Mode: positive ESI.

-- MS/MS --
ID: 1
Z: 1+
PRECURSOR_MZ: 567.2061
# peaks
405.1539(5%) C21H25O8+ (C6H10O5 lost);387.1431(83%) C21H23O7+ (C6H12O6 lost);369.1330(9%) C21H21O6+ (C6H14O7 lost);357.1330(11%) C20H21O6+;341.1377(4%);337.1067(7%);309.1119(3%);304.1253(3%)
263.0910(38%) C14H15O5+;251.0909(5%) C13H15O5+;235.0962(3%);233.0804(100%) C13H13O4+;221.0806(6%) C12H13O4+;203.0699(5%) C12H11O3+;189.0907(9%) C12H13O2+;181.0493(21%) C9H9O4+
167.0701(17%) C9H11O3+;157.0646(3%);151.0389(3%);137.0596(18%) C8H9O2+;127.0387(3%);85.0288(5%) C4H5O2+
Call: Ion C27H35O13+, likely [M+H]+ of C27H34O13; structure open. Class: Lignan glycosides. Elutes at 4.6 min.
Chance of each structure for C27H34O13 [M+H]+: Fraxiresinol 1-O-glucoside, COc1cc(C2OCC3(OC4OC(CO)C(O)C(O)C4O)C(c4cc(OC)c(O)c(OC)c4)OCC23)ccc1O (0.19) | COc1cc(CC2C(=O)OCC2C(O)c2cc(OC)c(OC3OC(CO)C(O)C(O)C3O)c(OC)c2)ccc1O (0.03) | not listed (0.78)

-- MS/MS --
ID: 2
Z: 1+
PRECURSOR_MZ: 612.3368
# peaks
511.2669(4%) C30H39O7+ (CH11NO4 lost);433.2579(7%) C25H37O6+ (C6H13NO5 lost);415.2471(100%) C25H35O5+ (C6H15NO6 lost);397.2367(34%);387.2516(4%);379.2261(11%);373.2367(17%) C23H33O4+;371.2204(5%) C23H31O4+
355.2261(21%) C23H31O3+;351.2300(3%);337.2154(17%);263.1823(3%);249.1479(5%) C15H21O3+;231.1378(5%) C15H19O2+;205.1580(6%) C14H21O+;203.1428(8%) C14H19O+
189.1271(6%) C13H17O+;175.1115(7%) C12H15O+;165.0909(6%) C10H13O2+;149.0960(7%) C10H13O+;147.1166(4%) C11H15+;135.0803(9%) C9H11O+
Call: Ion C31H50NO11+, likely [M+NH4]+ of C31H46O11; structure open. Elutes at 4.6 min.

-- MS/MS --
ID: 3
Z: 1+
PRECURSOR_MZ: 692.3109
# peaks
313.1642(17%) C16H25O6+;295.1538(13%) C16H23O5+;191.1060(3%);167.1064(7%) C10H15O2+;165.0548(1%);149.0959(12%) C10H13O+;131.0855(1%);129.0544(1%)
121.1012(100%) C9H13+;119.0855(2%);111.0442(2%);107.0857(9%) C8H11+;93.0702(19%) C7H9+;83.0496(2%);79.0547(2%);75.0446(1%)
57.0342(3%)
Call: Ion C31H50NO16+, likely [M+NH4]+ of C31H46O16; structure open. Elutes at 4.6 min.

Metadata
Species: Veronicastrum virginicum
Acquired on: Orbitrap Fusion
Material: stem
Setting: botanical garden, adult live plants
Data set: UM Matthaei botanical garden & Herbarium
